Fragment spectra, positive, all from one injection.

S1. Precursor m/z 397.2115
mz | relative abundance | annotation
110.0966 | 203 | C7H12N+
129.0545 | 83 | C6H9O3+
159.0679 | 76 | 
174.0913 | 1000 | C11H12NO+
175.0947 | 116 | 
200.1067 | 79 | C13H14NO+
226.1436 | 327 | C12H20NO3+
238.1436 | 274 | C13H20NO3+
367.2013 | 96 | C22H27N2O3+
397.2118 | 60 | C23H29N2O4+ precursor
Interpretation: Composition C23H29N2O4+; not identified further. Possibly formed in the source. Retention 17.6 min.

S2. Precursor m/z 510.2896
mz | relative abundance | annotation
101.0599 | 206 | C5H9O2+
111.0440 | 420 | C6H7O2+
129.0547 | 234 | C6H9O3+
155.0701 | 1000 | C8H11O3+
173.0807 | 707 | C8H13O4+
217.1068 | 439 | C10H17O5+
259.1541 | 255 | C13H23O5+
389.1807 | 317 | 
475.2534 | 742 | C23H39O10+
476.2572 | 216 | 
Interpretation: Ion C23H44NO11+, likely [M+NH4]+ of C23H40O11; structure open. Likely class: Carboxylic acids and derivatives. Retention 19.6 min.

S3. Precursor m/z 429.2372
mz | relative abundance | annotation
70.0655 | 59 | C4H8N+
75.0443 | 68 | C3H7O2+
110.0965 | 131 | C7H12N+
190.0862 | 320 | C11H12NO2+
238.1438 | 140 | C13H20NO3+
271.1438 | 59 | C16H19N2O2+
383.1962 | 133 | C22H27N2O4+
401.2065 | 58 | C22H29N2O5+
427.1853 | 101 | 
429.2407 | 1000 | C24H33N2O5+ precursor
Interpretation: Ion C24H33N2O5+, likely [M+H]+ of C24H32N2O5; structure open. Retention 18.0 min.

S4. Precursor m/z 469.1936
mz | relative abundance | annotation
75.0443 | 52 | C3H7O2+
115.0393 | 61 | C5H7O3+
155.0702 | 47 | C8H11O3+
219.0763 | 91 | C11H11N2O3+
238.1436 | 389 | C13H20NO3+
264.1213 | 47 | C12H19NNaO4+
414.2126 | 45 | 
451.1831 | 59 | C23H28N2NaO6+
453.1894 | 59 | 
469.1943 | 1000 | C23H30N2NaO7+ precursor
Interpretation: Ion C23H30N2NaO7+, likely [M+Na]+ of C23H30N2O7; structure open. Another ion of the same compound would help confirm this. Retention 17.9 min.

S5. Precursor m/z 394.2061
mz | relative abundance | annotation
111.0441 | 659 | C6H7O2+
115.0754 | 312 | C6H11O2+
129.0546 | 206 | C6H9O3+
143.0701 | 324 | C7H11O3+
155.0702 | 565 | C8H11O3+
161.0808 | 328 | C7H13O4+
173.0807 | 818 | C8H13O4+
187.0964 | 1000 | C9H15O4+
217.1069 | 512 | C10H17O5+
249.1332 | 388 | C11H21O6+
Interpretation: Ion C17H32NO9+, likely [M+NH4]+ of C17H28O9; structure open. Likely class: Carboxylic acids and derivatives. Retention 16.9 min.
Ranked candidates for C17H28O9 [M+NH4]+: COC(=O)CCCCC(=O)OCCOCCOC(=O)CCCCC(=O)O (in silico): 0.14 | none of these: 0.86

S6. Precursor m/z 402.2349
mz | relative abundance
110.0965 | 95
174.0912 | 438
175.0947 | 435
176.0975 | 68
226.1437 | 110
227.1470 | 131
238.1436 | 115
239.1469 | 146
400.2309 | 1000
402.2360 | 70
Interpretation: Unassigned. Retention 18.4 min.

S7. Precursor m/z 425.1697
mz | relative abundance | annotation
215.0812 | 85 | C12H11N2O2+
305.1277 | 305 | C19H17N2O2+
333.1230 | 294 | C20H17N2O3+
361.1180 | 184 | C21H17N2O4+
362.1238 | 107 | 
365.1491 | 413 | C21H21N2O4+
366.1530 | 102 | 
379.1286 | 101 | C21H19N2O5+
393.1441 | 195 | C22H21N2O5+
425.1695 | 1000 | C23H25N2O6+ precursor
Interpretation: Ion C23H25N2O6+, likely [M+H]+ of C23H24N2O6; structure open. Retention 16.5 min.

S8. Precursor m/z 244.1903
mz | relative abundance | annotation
81.0701 | 94 | C6H9+
83.0858 | 98 | C6H11+
95.0857 | 89 | C7H11+
97.1013 | 74 | C7H13+
107.0856 | 68 | C8H11+
163.1482 | 134 | C12H19+
180.1746 | 219 | C12H22N+
198.1850 | 62 | C12H24NO+
226.1799 | 1000 | C13H24NO2+
227.1833 | 159 | 
Interpretation: Ion C13H26NO3+, likely [M+H]+ of C13H25NO3; structure open. Likely class: Fatty Acyls. Retention 19.0 min.
Ranked candidates for C13H25NO3 [M+H]+: 13-amino-13-oxotridecanoic acid, NC(=O)CCCCCCCCCCCC(=O)O (in silico): 0.21 | none of these: 0.79

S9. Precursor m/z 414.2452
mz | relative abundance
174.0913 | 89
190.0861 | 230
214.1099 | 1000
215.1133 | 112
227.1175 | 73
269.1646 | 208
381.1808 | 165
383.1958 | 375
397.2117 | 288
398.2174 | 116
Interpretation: No annotation. Retention 19.9 min.

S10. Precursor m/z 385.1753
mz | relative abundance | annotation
160.0756 | 117 | C10H10NO+
174.0911 | 87 | C11H12NO+
184.0997 | 73 | 
295.1075 | 86 | C17H15N2O3+
297.1229 | 169 | C17H17N2O3+
325.1544 | 962 | C19H21N2O3+
326.1579 | 263 | 
353.1847 | 76 | 
367.1644 | 193 | C21H23N2O4+
385.1750 | 1000 | C21H25N2O5+ precursor
Interpretation: Ion C21H25N2O5+, likely [M+H]+ of C21H24N2O5; structure open. Retention 16.6 min.

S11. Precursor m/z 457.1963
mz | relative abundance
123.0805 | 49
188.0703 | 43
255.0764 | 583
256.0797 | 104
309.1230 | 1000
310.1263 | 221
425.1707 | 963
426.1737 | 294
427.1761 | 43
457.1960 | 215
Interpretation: No confident match or formula. Retention 16.9 min.

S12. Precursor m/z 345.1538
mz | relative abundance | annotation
83.0494 | 147 | C5H7O+
101.0599 | 87 | C5H9O2+
111.0441 | 311 | C6H7O2+
129.0544 | 91 | C6H9O3+
155.0702 | 1000 | C8H11O3+
156.0734 | 90 | 
173.0808 | 710 | C8H13O4+
217.1069 | 261 | C10H17O5+
315.1122 | 98 | 
345.1551 | 945 | C16H25O8+ precursor
Interpretation: Composition C16H25O8+; not identified further. Retention 18.0 min.

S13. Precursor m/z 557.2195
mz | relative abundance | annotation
155.0699 | 23 | C8H11O3+
173.0817 | 43 | C8H13O4+
193.0014 | 19 | 
342.2868 | 24 | 
385.1464 | 251 | C16H26NaO9+
386.1459 | 23 | 
411.1616 | 91 | C18H28NaO9+
452.4019 | 22 | 
463.8952 | 24 | 
557.2196 | 1000 | C24H38NaO13+ precursor
Interpretation: Ion C24H38NaO13+, likely [M+Na]+ of C24H38O13; structure open. Likely class: Carboxylic acids and derivatives. Another ion of the same compound would help confirm this. Retention 18.9 min.

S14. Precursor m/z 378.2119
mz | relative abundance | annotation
69.0702 | 151 | C5H9+
101.0598 | 156 | C5H9O2+
111.0442 | 209 | C6H7O2+
129.0546 | 199 | C6H9O3+
215.1276 | 1000 | C11H19O4+
216.1312 | 145 | 
343.1751 | 126 | C17H27O7+
346.1549 | 313 | 
362.1254 | 198 | 
363.1312 | 190 | 
Interpretation: Ion C17H32NO8+, likely [M+NH4]+ of C17H28O8; structure open. Likely class: Carboxylic acids and derivatives. Retention 18.6 min.
Ranked candidates for C17H28O8 [M+NH4]+: CC(C)(COC(=O)CCCCC(=O)O)COC(=O)CCCCC(=O)O: 0.48 | 6-[5-(5-carboxypentanoyloxy)pentoxy]-6-oxohexanoic acid, O=C(O)CCCCC(=O)OCCCCCOC(=O)CCCCC(=O)O: 0.11 | 6-[3-(5-carboxypentanoyloxy)pentoxy]-6-oxohexanoic acid, CCC(CCOC(=O)CCCCC(=O)O)OC(=O)CCCCC(=O)O: 0.06 | 6-[4-(5-carboxypentanoyloxy)pentoxy]-6-oxohexanoic acid, CC(CCCOC(=O)CCCCC(=O)O)OC(=O)CCCCC(=O)O: 0.05 | 6-[2-(5-carboxypentanoyloxy)pentoxy]-6-oxohexanoic acid, CCCC(COC(=O)CCCCC(=O)O)OC(=O)CCCCC(=O)O: 0.04 | none of these: 0.26

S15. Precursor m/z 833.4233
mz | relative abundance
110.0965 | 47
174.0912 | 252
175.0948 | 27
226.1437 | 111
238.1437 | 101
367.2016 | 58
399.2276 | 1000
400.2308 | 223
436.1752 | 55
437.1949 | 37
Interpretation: Not annotated. Retention 17.4 min.

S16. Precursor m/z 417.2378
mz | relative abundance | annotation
110.0965 | 132 | C7H12N+
159.0672 | 52 | 
174.0913 | 588 | C11H12NO+
175.0947 | 77 | 
190.0867 | 50 | C11H12NO2+
226.1437 | 119 | C12H20NO3+
244.1540 | 122 | C12H22NO4+
256.1534 | 67 | C13H22NO4+
415.2211 | 271 | 
417.2387 | 1000 | C23H33N2O5+ precursor
Interpretation: Ion C23H33N2O5+, likely [M+H]+ of C23H32N2O5; structure open. Retention 17.1 min.

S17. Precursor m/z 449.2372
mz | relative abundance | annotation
69.0702 | 321 | C5H9+
101.0599 | 371 | C5H9O2+
111.0442 | 708 | C6H7O2+
129.0546 | 455 | C6H9O3+
147.0651 | 199 | C6H11O4+
155.0702 | 505 | C8H11O3+
173.0807 | 548 | C8H13O4+
215.1277 | 1000 | C11H19O4+
217.1069 | 424 | C10H17O5+
431.2273 | 657 | C21H35O9+
Interpretation: Composition C21H37O10+; not identified further. Likely class: Carboxylic acids and derivatives. Retention 19.8 min.

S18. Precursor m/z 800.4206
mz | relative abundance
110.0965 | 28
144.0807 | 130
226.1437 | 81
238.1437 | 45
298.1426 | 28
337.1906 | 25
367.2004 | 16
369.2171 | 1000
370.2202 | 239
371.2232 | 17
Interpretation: No annotation. Retention 18.1 min.

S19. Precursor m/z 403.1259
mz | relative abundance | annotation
325.1548 | 22 | 
331.1068 | 22 | 
345.1204 | 53 | C19H18N2NaO3+
354.0969 | 24 | 
363.1331 | 99 | 
364.1388 | 25 | 
385.1155 | 141 | C21H18N2NaO4+
386.1186 | 60 | 
401.2092 | 29 | 
403.1262 | 1000 | C21H20N2NaO5+ precursor
Interpretation: Ion C21H20N2NaO5+, likely [M+Na]+ of C21H20N2O5; structure open. Retention 16.6 min.

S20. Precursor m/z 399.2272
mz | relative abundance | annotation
110.0965 | 106 | C7H12N+
160.0755 | 276 | C10H10NO+
187.0864 | 37 | C11H11N2O+
241.1334 | 207 | C15H17N2O+
242.1368 | 40 | 
267.1490 | 41 | C17H19N2O+
269.1646 | 54 | C17H21N2O+
353.1856 | 137 | C21H25N2O3+
354.1889 | 46 | 
399.2280 | 1000 | C23H31N2O4+ precursor
Interpretation: Ion C23H31N2O4+, likely [M+H]+ of C23H30N2O4; structure open. Likely class: Indolizidines. Retention 17.1 min.

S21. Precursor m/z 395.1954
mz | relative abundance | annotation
212.0940 | 95 | C13H12N2O+•
227.1176 | 702 | C14H15N2O+
279.1489 | 72 | C18H19N2O+
281.1645 | 663 | C18H21N2O+
309.1226 | 88 | C18H17N2O3+
341.1488 | 92 | C19H21N2O4+
380.1729 | 114 | C22H24N2O4+•
381.1803 | 598 | C22H25N2O4+
382.1880 | 115 | C22H26N2O4+•
395.1962 | 1000 | C23H27N2O4+ precursor
Interpretation: Composition C23H27N2O4+; not identified further. Retention 19.4 min.
Ranked candidates: C=CC1CN2CCC3=c4c(OC)cccc4=NC3=C2CC1C(=COC)C(=O)OC as [M+H]+: 0.16 | C=CC1C[N+]2([O-])CCc3c([nH]c4cccc(OC)c34)C2CC1C(=COC)C(=O)OC as [M+H-H2O]+: 0.09 | none of these: 0.75

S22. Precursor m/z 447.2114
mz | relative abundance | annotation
84.0811 | 128 | C5H10N+
85.0287 | 162 | C4H5O2+
138.0913 | 395 | C8H12NO+
188.0705 | 710 | C11H10NO2+
222.1123 | 623 | C12H16NO3+
254.1386 | 1000 | C13H20NO4+
255.1420 | 164 | 
429.2018 | 353 | C23H29N2O6+
430.2055 | 111 | 
447.2126 | 143 | C23H31N2O7+ precursor
Interpretation: Ion C23H31N2O7+, likely [M+H]+ of C23H30N2O7; structure open. Retention 17.1 min.

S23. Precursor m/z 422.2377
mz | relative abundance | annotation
69.0702 | 229 | C5H9+
101.0598 | 217 | C5H9O2+
111.0442 | 443 | C6H7O2+
129.0546 | 281 | C6H9O3+
155.0701 | 367 | C8H11O3+
173.0808 | 1000 | C8H13O4+
215.1276 | 720 | C11H19O4+
259.1540 | 292 | C13H23O5+
387.2012 | 996 | C19H31O8+
388.2044 | 250 | 
Interpretation: Ion C19H36NO9+, likely [M+NH4]+ of C19H32O9; structure open. Likely class: Carboxylic acids and derivatives. Retention 19.1 min.

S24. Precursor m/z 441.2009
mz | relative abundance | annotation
75.0444 | 979 | C3H7O2+
297.1593 | 211 | C18H21N2O2+
351.0984 | 199 | 
361.1188 | 186 | C21H17N2O4+
367.1647 | 138 | C21H23N2O4+
394.1523 | 425 | C22H22N2O5+•
395.1555 | 186 | 
409.1763 | 368 | C23H25N2O5+
410.1801 | 134 | 
441.2043 | 1000 | C24H29N2O6+ precursor
Interpretation: Ion C24H29N2O6+, likely [M+H]+ of C24H28N2O6; structure open. Retention 18.2 min.

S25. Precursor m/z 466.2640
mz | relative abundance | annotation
101.0599 | 288 | C5H9O2+
111.0441 | 547 | C6H7O2+
129.0546 | 348 | C6H9O3+
155.0702 | 592 | C8H11O3+
173.0808 | 1000 | C8H13O4+
215.1275 | 313 | C11H19O4+
217.1069 | 662 | C10H17O5+
259.1536 | 164 | C13H23O5+
431.2276 | 796 | C21H35O9+
432.2311 | 234 | 
Interpretation: Ion C21H40NO10+, likely [M+NH4]+ of C21H36O10; structure open. Likely class: Carboxylic acids and derivatives. Retention 19.2 min.

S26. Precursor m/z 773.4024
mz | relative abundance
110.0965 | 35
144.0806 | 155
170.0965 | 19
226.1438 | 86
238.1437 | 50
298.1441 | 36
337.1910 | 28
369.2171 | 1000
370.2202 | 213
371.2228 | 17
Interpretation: Unknown. Retention 18.0 min.

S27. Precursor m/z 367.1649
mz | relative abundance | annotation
144.0807 | 88 | C10H10N+
197.1073 | 112 | C13H13N2+
251.1539 | 65 | C17H19N2+
291.1117 | 67 | C18H15N2O2+
292.1189 | 56 | 
307.1438 | 1000 | C19H19N2O2+
308.1471 | 284 | 
335.1387 | 621 | C20H19N2O3+
336.1420 | 171 | 
367.1643 | 841 | C21H23N2O4+ precursor
Interpretation: Composition C21H23N2O4+; not identified further. Possibly formed in the source. Retention 19.1 min.

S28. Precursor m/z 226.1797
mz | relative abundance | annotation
69.0702 | 125 | C5H9+
81.0701 | 236 | C6H9+
83.0858 | 233 | C6H11+
95.0857 | 198 | C7H11+
97.1013 | 162 | C7H13+
107.0857 | 149 | C8H11+
121.1011 | 125 | C9H13+
163.1481 | 244 | C12H19+
180.1746 | 555 | C12H22N+
226.1797 | 1000 | C13H24NO2+ precursor
Interpretation: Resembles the [M+H-H2O]+ spectrum of FA 13:1;O2 (m/z 227.1642); the precursor differs by +HN -O. That gives C13H24NO2+. The link is tentative. Retention 19.0 min.

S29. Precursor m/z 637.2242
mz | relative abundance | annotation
77.9101 | 10 | 
175.0363 | 13 | C8H8NaO3+
410.1351 | 26 | 
425.1227 | 34 | 
426.1230 | 15 | 
440.1440 | 212 | C22H25NaO8+•
441.1487 | 63 | 
442.1487 | 14 | 
543.2705 | 11 | 
637.2249 | 1000 | C32H38NaO12+ precursor
Interpretation: Ion C32H38NaO12+, likely [M+Na]+ of C32H38O12; structure open. Likely class: Furanoid lignans. Retention 17.1 min.
Ranked candidates for C32H38O12 [M+Na]+: buddlenol C, COc1cc(C(O)C(CO)Oc2c(OC)cc(C3OCC4C(c5cc(OC)c(O)c(OC)c5)OCC34)cc2OC)ccc1O: 0.43 | COc1cc(C(O)C(OC)Oc2c(OC)cc(C3OCC4C(c5cc(OC)c(O)c(OC)c5)OCC34)cc2OC)ccc1O: 0.11 | COc1cc(C2OCC3C(c4cc(OC)c(OC(CO)C(O)c5cccc(O)c5OC)c(OC)c4)OCC23)cc(OC)c1O: 0.07 | COc1ccc(C(O)C(CO)Oc2c(OC)cc(C3OCC4C(c5cc(OC)c(O)c(OC)c5)OCC34)cc2OC)cc1O: 0.07 | COc1cc(C(O)C(CO)Oc2c(OC)cc(C3OC(c4cc(OC)c(O)c(OC)c4)C4COCC34)cc2OC)ccc1O: 0.03 | none of these: 0.29

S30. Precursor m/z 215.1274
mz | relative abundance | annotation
55.0546 | 134 | C4H7+
69.0702 | 646 | C5H9+
74.0967 | 69 | 
83.0494 | 199 | C5H7O+
95.0857 | 153 | C7H11+
101.0598 | 569 | C5H9O2+
111.0441 | 690 | C6H7O2+
129.0546 | 535 | C6H9O3+
147.0651 | 293 | C6H11O4+
215.1276 | 1000 | C11H19O4+ precursor
Interpretation: Composition C11H19O4+; not identified further. Retention 18.7 min.

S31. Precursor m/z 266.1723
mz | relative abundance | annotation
73.0287 | 206 | C3H5O2+
89.0599 | 67 | 
133.0857 | 27 | 
160.9870 | 29 | 
195.1224 | 51 | 
209.1175 | 22 | 
226.1109 | 22 | 
226.1799 | 43 | C13H24NO2+
238.1079 | 25 | 
266.1728 | 1000 | C13H25NNaO3+ precursor
Interpretation: Ion C13H25NNaO3+, likely [M+Na]+ of C13H25NO3; structure open. Likely class: Fatty Acyls. Another ion of the same compound would help confirm this. Retention 19.1 min.

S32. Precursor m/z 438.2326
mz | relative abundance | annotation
111.0442 | 168 | C6H7O2+
115.0755 | 47 | C6H11O2+
129.0544 | 50 | C6H9O3+
155.0702 | 449 | C8H11O3+
173.0807 | 141 | C8H13O4+
187.0965 | 1000 | C9H15O4+
188.0998 | 105 | 
217.1071 | 127 | C10H17O5+
261.1332 | 218 | C12H21O6+
403.1966 | 42 | C19H31O9+
Interpretation: Ion C19H36NO10+, likely [M+NH4]+ of C19H32O10; structure open. Likely class: Carboxylic acids and derivatives. Retention 18.0 min.

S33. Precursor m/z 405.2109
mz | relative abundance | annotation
69.0701 | 52 | C5H9+
101.0599 | 106 | C5H9O2+
111.0442 | 202 | C6H7O2+
129.0549 | 69 | C6H9O3+
155.0704 | 189 | C8H11O3+
173.0808 | 1000 | C8H13O4+
174.0842 | 99 | 
215.1279 | 45 | C11H19O4+
259.1542 | 139 | C13H23O5+
387.2022 | 168 | C19H31O8+
Interpretation: Ion formula probably C19H33O9+. Retention 18.9 min.

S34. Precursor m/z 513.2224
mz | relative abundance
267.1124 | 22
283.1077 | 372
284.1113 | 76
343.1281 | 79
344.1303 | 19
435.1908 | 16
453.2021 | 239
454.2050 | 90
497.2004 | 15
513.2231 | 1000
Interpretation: Not annotated. Retention 16.9 min.

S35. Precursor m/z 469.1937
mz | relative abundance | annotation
75.0444 | 106 | C3H7O2+
115.0392 | 137 | C5H7O3+
129.0547 | 102 | C6H9O3+
152.0706 | 79 | C8H10NO2+
236.1285 | 196 | C13H18NO3+
238.1438 | 1000 | C13H20NO3+
239.1477 | 95 | 
396.2041 | 109 | 
414.2144 | 145 | 
453.1753 | 96 | 
Interpretation: Ion C23H30N2NaO7+, likely [M+Na]+ of C23H30N2O7; structure open. Another ion of the same compound would help confirm this. Retention 17.2 min.

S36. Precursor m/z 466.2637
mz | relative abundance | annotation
69.0702 | 250 | C5H9+
101.0598 | 255 | C5H9O2+
111.0442 | 648 | C6H7O2+
129.0546 | 385 | C6H9O3+
155.0702 | 411 | C8H11O3+
173.0808 | 578 | C8H13O4+
215.1276 | 1000 | C11H19O4+
217.1069 | 522 | C10H17O5+
431.2275 | 709 | C21H35O9+
432.2312 | 217 | 
Interpretation: Ion C21H40NO10+, likely [M+NH4]+ of C21H36O10; structure open. Likely class: Carboxylic acids and derivatives. Retention 19.8 min.

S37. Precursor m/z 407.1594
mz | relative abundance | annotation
149.0234 | 98 | C8H5O3+
155.0703 | 176 | C8H11O3+
193.0490 | 212 | C10H9O4+
316.1194 | 103 | C17H18NO5+
317.1262 | 85 | C17H19NO5+•
319.1426 | 192 | C20H19N2O2+
347.1395 | 255 | C21H19N2O3+
375.1339 | 437 | C22H19N2O4+
376.1380 | 124 | 
407.1598 | 1000 | C23H23N2O5+ precursor
Interpretation: Composition C23H23N2O5+; not identified further. Another ion of the same compound would help confirm this. Retention 16.9 min.

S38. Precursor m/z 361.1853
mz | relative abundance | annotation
69.0702 | 215 | C5H9+
83.0493 | 63 | C5H7O+
101.0599 | 227 | C5H9O2+
111.0442 | 292 | C6H7O2+
129.0546 | 260 | C6H9O3+
147.0650 | 132 | C6H11O4+
215.1277 | 1000 | C11H19O4+
216.1312 | 140 | 
233.1380 | 50 | C11H21O5+
343.1754 | 44 | C17H27O7+
Interpretation: Composition C17H29O8+; not identified further. Likely class: Carboxylic acids and derivatives. Retention 18.6 min.

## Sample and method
Organism or sample type: Mitragyna speciosa
Instrument: Q Exactive Plus
Strain: red vein
Method: positive mode, Q Exactive Plus
Material: leaf
Dataset: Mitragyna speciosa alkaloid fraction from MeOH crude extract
